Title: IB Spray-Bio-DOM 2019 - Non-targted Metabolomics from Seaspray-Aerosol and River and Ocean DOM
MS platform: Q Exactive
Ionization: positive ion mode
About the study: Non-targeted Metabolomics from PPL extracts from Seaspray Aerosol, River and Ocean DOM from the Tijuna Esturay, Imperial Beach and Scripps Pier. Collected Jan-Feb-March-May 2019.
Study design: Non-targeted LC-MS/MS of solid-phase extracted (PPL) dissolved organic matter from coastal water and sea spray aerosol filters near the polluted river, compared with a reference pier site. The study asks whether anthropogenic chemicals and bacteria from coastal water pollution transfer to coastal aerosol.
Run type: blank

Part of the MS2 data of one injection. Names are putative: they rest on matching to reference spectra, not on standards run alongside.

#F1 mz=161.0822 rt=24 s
"120.0558","100"[C6H6N3+ (C2H3N lost)] "161.0825","94"[C8H9N4+ precursor] "93.0448","61"[C5H5N2+ (C3H4N2 lost)] "121.0636","26"[C6H7N3+•] "96.0445","26" "134.0714","20"[C7H8N3+ (HCN lost)] "119.0605","20"[C7H7N2+ (CH2N2 lost)] "95.0605","19"[C5H7N2+ (C3H2N2 lost)] "79.0293","14"[C4H3N2+ (C4H6N2 lost)] "111.0553","12" "92.0495","11"[C6H6N+ (C2H3N3 lost)] "107.0605","8"[C6H7N2+ (C2H2N2 lost)] "108.0557","7"[C5H6N3+ (C3H3N lost)] "136.0507","4"
-> Composition C8H9N4+; not identified further. Confidence 0.97.

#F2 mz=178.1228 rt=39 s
"178.1228","100"[C11H16NO+ precursor] "119.0493","48"[C8H7O+ (C3H9N lost)] "91.0543","16"[C7H7+ (C4H9NO lost)] "154.9361","1"
-> Composition C11H16NO+; not identified further. Confidence 1.00.
Candidates for C11H16NO [M]+, with the chance of each: 18% trimethyl(phenacyl)azanium, C[N+](C)(C)CC(=O)c1ccccc1; 5% (2-formylphenyl)methyl-trimethylazanium, C[N+](C)(C)Cc1ccccc1C=O; 5% [(E)-2-(4-hydroxyphenyl)ethenyl]-trimethylazanium, C[N+](C)(C)C=Cc1ccc(O)cc1; 72% none of these

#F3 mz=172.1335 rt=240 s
"109.1014","100"[C8H13+ (CH5NO2 lost)] "148.9773","20" "155.1069","11"[C9H15O2+ (NH3 lost)] "119.0858","8"[C9H11+ (2 H2O + NH3 lost)] "95.0858","7"[C7H11+ (C2H7NO2 lost)] "130.9667","7" "137.0964","6"[C9H13O+ (H2O + NH3 lost)] "83.0859","6"[C6H11+ (C3H7NO2 lost)] "81.0702","6"[C6H9+ (C3H9NO2 lost)] "125.9612","5" "172.1336","4"[C9H18NO2+ precursor] "107.9506","4" "111.0807","4" "89.9399","3"
-> Composition C9H18NO2+; not identified further. Confidence 1.00.

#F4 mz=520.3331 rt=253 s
"89.0598","100"[C4H9O2+ from *CCOCCO] "133.0861","70"[C6H13O3+ from *CCOCCOCCO] "177.1122","19"[C8H17O4+ from *CCOCCOCCOCCO] "87.0442","9"[C4H7O2+] "503.3064","7"[C22H47O12+ (NH3 lost)] "131.0708","4"[C6H11O3+] "221.1401","2"
-> C22H46O12, seen as [M+NH4]+. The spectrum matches undecaethylene glycol, OCCOCCOCCOCCOCCOCCOCCOCCOCCOCCOCCO (MSI level 2). Class: Organic oxygen compounds / Organooxygen compounds.

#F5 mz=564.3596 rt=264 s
"89.0599","100"[C4H9O2+ from *CCOCCO] "133.0860","66"[C6H13O3+ from *CCOCCOCCO] "177.1125","18"[C8H17O4+ from *CCOCCOCCOCCO] "87.0442","9"[C4H7O2+] "547.3287","7" "175.0972","3"[C8H15O4+] "131.0702","2"[C6H11O3+] "107.0701","2" "318.7656","2"
-> Level 2: dodecaethylene glycol | C24H50O13 | [M+NH4]+ | OCCOCCOCCOCCOCCOCCOCCOCCOCCOCCOCCOCCO

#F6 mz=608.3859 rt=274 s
"89.0599","100"[C4H9O2+] "133.0860","70"[C6H13O3+] "177.1126","21"[C8H17O4+] "87.0443","13"[C4H7O2+] "591.3587","8" "221.1389","5"[C10H21O5+] "131.0704","5" "107.0704","3" "373.1576","3" "239.7742","2" "223.0646","2"
-> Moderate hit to HO-PEG13-OH, O(CCOCCO)CCOCCOCCOCCOCCOCCOCCOCCOCCOCCOCCO; C26H54O14 as [M+NH4]+. The formula is firmer than the structure.

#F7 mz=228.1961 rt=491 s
"95.0856","100"[C7H11+ (C6H15NO2 lost)] "175.1483","74"[C13H19+ (2 H2O + NH3 lost)] "109.1013","65"[C8H13+ (C5H13NO2 lost)] "81.0701","41"[C6H9+ (C7H17NO2 lost)] "83.0857","35"[C6H11+ (C7H15NO2 lost)] "193.1588","33"[C13H21O+ (H2O + NH3 lost)] "97.1013","26"[C7H13+ (C6H13NO2 lost)] "133.1014","22"[C10H13+ (C3H13NO2 lost)] "119.0856","19"[C9H11+ (C4H15NO2 lost)] "147.1170","14"[C11H15+ (C2H11NO2 lost)] "228.1961","13"[C13H26NO2+ precursor] "93.0700","13"[C7H9+ (C6H17NO2 lost)] "151.1485","12"[C11H19+ (C2H7NO2 lost)] "97.0649","10"[C6H9O+ (C7H17NO lost)]
-> Composition C13H26NO2+; not identified further. Likely class: Fatty Acyls. Confidence 1.00.

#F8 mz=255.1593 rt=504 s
"195.1382","100"[C12H19O2+ (C2H4O2 lost)] "109.1013","18"[C8H13+ (C6H10O4 lost)] "139.0755","13"[C8H11O2+ (C6H12O2 lost)] "151.1483","13"[C11H19+ (C3H4O4 lost)] "149.1327","12"[C11H17+ (C3H6O4 lost)] "255.1594","9"[C14H23O4+ precursor] "167.1433","9"[C11H19O+ (C3H4O3 lost)] "137.0963","6"[C9H13O+ (C5H10O3 lost)] "125.0963","5"[C8H13O+ (C6H10O3 lost)] "95.0857","5"[C7H11+ (C7H12O4 lost)] "191.1434","4"[C13H19O+ (CH2O2 + H2O lost)] "135.0807","4"[C9H11O+ (C5H12O3 lost)] "193.1590","4" "111.0806","3"
-> Composition C14H23O4+; not identified further. Confidence 0.99.

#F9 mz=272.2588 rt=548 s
"272.2588","100"[C16H34NO2+ precursor] "254.2482","53"[C16H32NO+ (H2O lost)] "104.0707","18"[C4H10NO2+ (C12H24 lost)] "100.0760","9"[C5H10NO+ (C11H24O lost)] "86.0602","4"[C4H8NO+ (C12H26O lost)] "195.1378","3" "255.1603","3" "85.1012","2" "233.9552","1" "199.0973","1" "231.8637","1"
-> Ion C16H34NO2+, likely [M+H]+ of C16H33NO2; structure open. Confidence 0.77.
Candidates for C16H33NO2 [M+H]+, with the chance of each: 11% CCCCCCCCCCCCN1CCOC(O)C1 (in silico); 89% none of these

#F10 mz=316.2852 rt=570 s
"81.0701","100"[C6H9+] "95.0857","94"[C7H11+] "83.0858","70"[C6H11+] "97.1014","70"[C7H13+] "245.2268","64"[C18H29+ (H9NO3 lost)] "109.1014","64"[C8H13+] "263.2377","59"[C18H31O+ (2 H2O + NH3 lost)] "155.1434","36"[C10H19O+ (C8H19NO2 lost)] "133.1013","35"[C10H13+ (C8H25NO3 lost)] "111.1171","35"[C8H15+] "299.2585","35"[C18H35O3+ (NH3 lost)] "141.1277","34"[C9H17O+ (C9H21NO2 lost)] "123.1171","32"[C9H15+ (C9H23NO3 lost)] "298.2747","29"[C18H36NO2+ (H2O lost)]
-> Composition C18H38NO3+; not identified further. Confidence 1.00.

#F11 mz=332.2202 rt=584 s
"332.2202","100"[C18H31NNaO3+ precursor] "91.0545","12"[C7H7+] "240.2691","6" "135.1170","2"[C10H15+ (C8H16NNaO3 lost)] "289.9097","1" "298.0205","1" "75.0280","1"
-> Composition C18H31NNaO3+; not identified further. Another ion of the same compound would help confirm this. Confidence 0.98.

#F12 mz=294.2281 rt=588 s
"115.1120","100"[C7H15O+ (C7H17NO4 lost)] "87.0443","96"[C4H7O2+] "173.1540","71"[C10H21O2+ (C4H11NO3 lost)] "117.0912","28"[C6H13O2+ (C8H19NO3 lost)] "277.2012","14"[C14H29O5+ (NH3 lost)] "249.2065","11"[C13H29O4+ (CH3NO lost)] "97.1011","9"[C7H13+ (C7H19NO5 lost)] "101.0962","8"[C6H13O+ (C8H19NO4 lost)] "231.1974","3" "100.0758","3"
-> Ion C14H32NO5+, likely [M+NH4]+ of C14H28O5; structure open. Confidence 0.98.
Candidates for C14H28O5 [M+NH4]+, with the chance of each: 9% 2-[2-(2-butoxypropoxy)propoxy]propyl formate, CCCCOC(C)COC(C)COC(C)COC=O; 7% CCCCOCC(C)OCC(C)OCC(C)OC=O (in silico); 3% CCCCOCCCOCCCOCCCOC=O (in silico); 3% 2-[2-(2-butan-2-yloxypropoxy)propoxy]propyl formate, CCC(C)OC(C)COC(C)COC(C)COC=O; 78% none of these

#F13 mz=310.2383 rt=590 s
"247.2062","100"[C17H27O+ (CH5NO2 lost)] "275.2012","69"[C18H27O2+ (H2O + NH3 lost)] "149.0963","44"[C10H13O+ (C8H19NO2 lost)] "127.1120","34"[C8H15O+ (C10H17NO2 lost)] "293.2108","28"[C18H29O3+ (NH3 lost)] "179.1436","25"[C12H19O+ (C6H13NO2 lost)] "292.2273","16"[C18H30NO2+ (H2O lost)] "81.0704","15"[C6H9+] "131.0859","12"[C10H11+ (C8H21NO3 lost)] "95.0493","12"[C6H7O+] "121.1015","12"[C9H13+ (C9H19NO3 lost)] "107.0859","11"[C8H11+] "163.1123","11"[C11H15O+ (C7H17NO2 lost)] "109.1016","11"[C8H13+]
-> Composition C18H32NO3+; not identified further. Confidence 1.00.

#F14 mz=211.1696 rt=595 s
"97.0650","100"[C6H9O+ (C7H14O lost)] "211.1696","64"[C13H23O2+ precursor] "155.1069","47"[C9H15O2+ (C4H8 lost)] "85.0287","22"[C4H5O2+ (C9H18 lost)] "137.0965","18"[C9H13O+ (C4H10O lost)] "115.1118","16"[C7H15O+ (C6H8O lost)] "193.1593","14"[C13H21O+ (H2O lost)] "123.0809","12"[C8H11O+ (C5H12O lost)] "109.1017","10"[C8H13+ (C5H10O2 lost)] "95.0856","9"[C7H11+ (C6H12O2 lost)] "141.0909","8"[C8H13O2+ (C5H10 lost)] "133.1015","7"[C10H13+ (C3H10O2 lost)] "105.0700","6"[C8H9+ (C5H14O2 lost)] "97.1012","6"[C7H13+ (C6H10O2 lost)]
-> Composition C13H23O2+; not identified further. Confidence 1.00.

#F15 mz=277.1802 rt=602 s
"165.0549","100"[C9H9O3+ (C8H16 lost)] "147.0443","81"[C9H7O2+ (C8H18O lost)] "221.1176","57"[C13H17O3+ (C4H8 lost)] "203.1069","25"[C13H15O2+ (C4H10O lost)] "277.1801","10"[C17H25O3+ precursor] "259.1703","9"[C17H23O2+ (H2O lost)] "87.0444","7"[C4H7O2+ (C13H18O lost)] "231.1387","4"[C15H19O2+ (C2H6O lost)] "189.0911","4" "217.1234","4" "259.1328","3" "107.0859","3" "147.1174","3" "161.0960","3"
-> Composition C17H25O3+; not identified further. Confidence 1.00.

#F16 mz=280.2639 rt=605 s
"95.0857","100"[C7H11+ (C11H23NO lost)] "81.0702","87"[C6H9+ (C12H25NO lost)] "109.1014","69"[C8H13+ (C10H21NO lost)] "245.2269","68"[C18H29+ (H2O + NH3 lost)] "263.2375","64"[C18H31O+ (NH3 lost)] "83.0858","46"[C6H11+ (C12H23NO lost)] "280.2641","45"[C18H34NO+ precursor] "97.1013","40"[C7H13+ (C11H21NO lost)] "133.1013","40"[C10H13+ (C8H21NO lost)] "123.1170","38"[C9H15+ (C9H19NO lost)] "121.1014","30"[C9H13+ (C9H21NO lost)] "147.1171","29"[C11H15+ (C7H19NO lost)] "119.0858","26"[C9H11+ (C9H23NO lost)] "107.0857","25"[C8H11+ (C10H23NO lost)]
-> Composition C18H34NO+; not identified further. Likely class: Fatty Acyls. Confidence 0.99.

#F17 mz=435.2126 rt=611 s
"321.1443","100"[C12H27NaO6P+ (C6H10O2 lost)] "146.9821","28"[C2H5NaO4P+] "115.0755","27"[C6H11O2+] "221.0553","12"[C6H15NaO5P+] "203.0444","7"[C6H13NaO4P+] "435.2167","6"[C18H37NaO8P+ precursor] "140.0683","3" "141.0887","3"
-> Ion C18H37NaO8P+, likely [M+Na]+ of C18H37O8P; structure open. Likely class: Organic phosphoric acids and derivatives. Confidence 0.98.
Candidates for C18H37O8P [M+Na]+, with the chance of each: 11% bis(2-butoxyethyl) 2-(4-oxobutoxy)ethyl phosphate, CCCCOCCOP(=O)(OCCOCCCC)OCCOCCCC=O; 8% CCCCOCCOP(=O)(OCCOCCCC)OCCOC(=O)CCC (in silico); 3% CCCCOCCOP(=O)(OCCOCCCC)OCCOC(=O)C(C)C (in silico); 78% none of these

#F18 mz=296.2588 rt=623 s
"233.2269","100"[C17H29+ (CH5NO2 lost)] "121.1014","98"[C9H13+ (C9H21NO2 lost)] "95.0857","83"[C7H11+] "135.1170","82"[C10H15+ (C8H19NO2 lost)] "81.0702","71"[C6H9+] "107.0858","56"[C8H11+ (C10H23NO2 lost)] "279.2322","56"[C18H31O2+ (NH3 lost)] "83.0858","51"[C6H11+] "261.2221","50"[C18H29O+ (H2O + NH3 lost)] "93.0701","49"[C7H9+] "109.1014","45"[C8H13+ (C10H21NO2 lost)] "149.1327","42"[C11H17+ (C7H17NO2 lost)] "296.2585","38"[C18H34NO2+ precursor] "167.1432","38"[C11H19O+ (C7H15NO lost)]
-> Composition C18H34NO2+; not identified further. Confidence 1.00.

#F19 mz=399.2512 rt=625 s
"199.0733","100"[C6H16O5P+] "299.1624","37"[C12H28O6P+ from *OP(=O)(OCCOCCCC)OCCOCCCC] "101.0963","37"[C6H13O+ from *CCOCCCC] "83.0858","26"[C6H11+] "98.9843","19"[H4O4P+] "143.0107","17"[C2H8O5P+] "125.0001","7"[C2H6O4P+] "399.2514","5"[C18H40O7P+ precursor] "243.0996","3"[C8H20O6P+ (C10H20O lost)] "142.1228","3"
-> C18H39O7P, seen as [M+H]+. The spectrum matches Tri(butoxyethyl)phosphate, CCCCOCCOP(=O)(OCCOCCCC)OCCOCCCC (MSI level 2). Compound class: Organic acids and derivatives / Organic phosphoric acids and derivatives.

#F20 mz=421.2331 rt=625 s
"421.2333","100"[C18H39NaO7P+ precursor] "146.9819","37"[C2H5NaO4P+] "321.1443","32"[C12H27NaO6P+ (C6H12O lost)] "221.0553","12"[C6H15NaO5P+] "203.0446","7"[C6H13NaO4P+] "141.0887","2"[C6H14NaO2+]
-> Composition C18H39NaO7P+; not identified further. Confidence 1.00.

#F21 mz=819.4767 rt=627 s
"421.2334","100"[C18H39NaO7P+] "321.1450","19"[C12H27NaO6P+] "146.9819","18" "203.0447","6" "221.0552","6"[C6H15NaO5P+] "611.6657","3" "261.0158","3" "121.0473","3" "234.2534","3" "214.0586","3" "264.2383","3" "243.0712","3" "221.8526","3" "239.8688","3"
-> Composition C36H78NaO14P2+; not identified further. Likely class: Organic phosphoric acids and derivatives. Confidence 0.99.

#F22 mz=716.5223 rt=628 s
"575.5040","100"[C37H67O4+ (C2H8NO4P lost)] "81.0702","21"[C6H9+] "95.0856","19"[C7H11+] "83.0859","14"[C6H11+] "97.1015","10"[C7H13+] "135.1170","9"[C10H15+] "109.1014","9"[C8H13+] "121.1011","9"[C9H13+] "93.0701","7"[C7H9+] "237.2214","5"[C16H29O+] "149.1328","5"[C11H17+] "107.0857","4"[C8H11+] "79.0545","4"[C6H7+] "265.2524","4"[C18H33O+]
-> PE 34:2, C39H74NO8P, [M+H]+; phosphatidylethanolamine by its class-specific fragments.

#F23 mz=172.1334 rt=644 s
"109.1014","100"[C8H13+ (CH5NO2 lost)] "155.1069","11"[C9H15O2+ (NH3 lost)] "119.0857","8"[C9H11+ (2 H2O + NH3 lost)] "95.0857","7"[C7H11+ (C2H7NO2 lost)] "137.0963","5"[C9H13O+ (H2O + NH3 lost)] "81.0702","5"[C6H9+ (C3H9NO2 lost)] "83.0858","5"[C6H11+ (C3H7NO2 lost)] "111.0806","4"[C7H11O+ (C2H7NO lost)] "91.0544","3" "172.1338","3"[C9H18NO2+ precursor] "93.0701","3" "85.0651","2"
-> Ion C9H18NO2+, likely [M+NH4]+ of C9H14O2; structure open. Confidence 0.83.

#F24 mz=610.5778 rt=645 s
"283.2636","100"[C18H35O2+] "610.5797","25"[C38H76NO4+ precursor] "311.2946","15"[C20H39O2+] "255.2324","13"[C16H31O2+] "115.0867","4" "95.0857","3"
-> Composition C38H76NO4+; not identified further. Confidence 1.00.

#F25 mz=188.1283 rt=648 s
"97.1013","100"[C7H13+ (C2H5NO3 lost)] "125.0963","85"[C8H13O+ (CH5NO2 lost)] "83.0858","32"[C6H11+ (C3H7NO3 lost)] "142.1229","17"[C8H16NO+ (CH2O2 lost)] "107.0857","16"[C8H11+ (CH7NO3 lost)] "79.0546","7"[C6H7+ (C3H11NO3 lost)] "81.0702","7"[C6H9+ (C3H9NO3 lost)] "86.0602","5"[C4H8NO+ (C5H10O2 lost)] "100.1122","5"[C6H14N+ (C3H4O3 lost)] "143.1068","5"[C8H15O2+ (CH3NO lost)] "188.1308","5" "170.1178","4"[C9H16NO2+ (H2O lost)] "171.1017","3" "100.0758","3"
-> Ion C9H18NO3+, likely [M+H]+ of C9H17NO3; structure open. Confidence 0.92.

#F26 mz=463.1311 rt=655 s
"299.0622","100"[C16H13NO3S+•] "223.0641","59" "225.0433","56" "167.0557","20" "91.0575","17"[C4H11S+] "355.0705","16"[C19H10F3N2O2+ (C4H12OS lost)] "285.0102","12" "227.0226","11" "283.0309","10" "281.0511","8" "297.0828","6"[C20H10FN2+ (C3H12F2O3S lost)] "149.0451","6" "359.0292","4"[C17H9F2N2O3S+ (C6H13F lost)] "303.0207","3"
-> Composition C23H22F3N2O3S+; not identified further. Confidence 0.92.

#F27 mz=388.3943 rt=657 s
"388.3945","100"[C27H50N+ precursor] "91.0544","44"[C7H7+] "296.3317","26"[C20H42N+ (C7H8 lost)] "89.0599","6" "133.0862","3" "371.2271","1" "177.1120","1"
-> N-Benzyldimethylstearyl ammonium, CCCCCCCCCCCCCCCCCC[N+](C)(C)Cc1ccccc1 or a close isomer (C27H50N, [M]+). Likely class: Benzene and substituted derivatives. Confidence 0.99.
Candidates for C27H50N [M]+, with the chance of each: 99% N-Benzyldimethylstearyl ammonium, CCCCCCCCCCCCCCCCCC[N+](C)(C)Cc1ccccc1; 1% none of these

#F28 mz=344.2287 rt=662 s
"89.0599","100"[C4H9O2+] "133.0862","67"[C6H13O3+] "327.2021","33"[C14H31O8+ (NH3 lost)] "177.1125","18"[C8H17O4+ (C6H17NO4 lost)] "87.0443","5"[C4H7O2+] "283.1757","4"[C12H27O7+ (C2H7NO lost)] "88.0759","4" "106.0863","3" "107.0705","2" "239.1486","2" "221.1382","2"
-> heptaethylene glycol, OCCOCCOCCOCCOCCOCCOCCO or a close isomer (C14H30O8, [M+NH4]+). Likely class: Organooxygen compounds. Confidence 0.98.
Candidates for C14H30O8 [M+NH4]+, with the chance of each: 48% heptaethylene glycol, OCCOCCOCCOCCOCCOCCOCCO; 52% none of these

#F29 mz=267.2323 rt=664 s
"267.2324","100"[C17H31O2+ precursor] "99.0442","48"[C5H7O2+ (C12H24 lost)] "98.9843","23" "97.0649","22"[C6H9O+ (C11H22O lost)] "249.2221","16"[C17H29O+ (H2O lost)] "83.0858","15"[C6H11+ (C11H20O2 lost)] "85.0287","14"[C4H5O2+ (C13H26 lost)] "195.1752","14"[C13H23O+ (C4H8O lost)] "95.0858","14"[C7H11+ (C10H20O2 lost)] "127.0757","13"[C7H11O2+ (C10H20 lost)] "167.1440","13"[C11H19O+ (C6H12O lost)] "81.0701","11"[C6H9+ (C11H22O2 lost)] "155.1066","10"[C9H15O2+ (C8H16 lost)] "91.0543","9"[C7H7+ (C10H24O2 lost)]
-> Composition C17H31O2+; not identified further. Confidence 1.00.

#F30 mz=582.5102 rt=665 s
"90.0551","100"[C3H8NO2+] "340.2852","42"[C20H38NO3+] "358.2959","16"[C20H40NO4+] "95.0857","7"[C7H11+] "81.0701","7"[C6H9+] "97.1013","6"[C7H13+] "135.1170","5"[C10H15+] "121.1013","5"[C9H13+] "233.2268","5"[C17H29+] "280.2640","5"[C18H34NO+] "83.0858","5"[C6H11+] "109.1014","4" "308.2590","3" "251.2372","3"
-> Composition C35H68NO5+; not identified further. Likely class: Carboxylic acids and derivatives. Confidence 1.00.
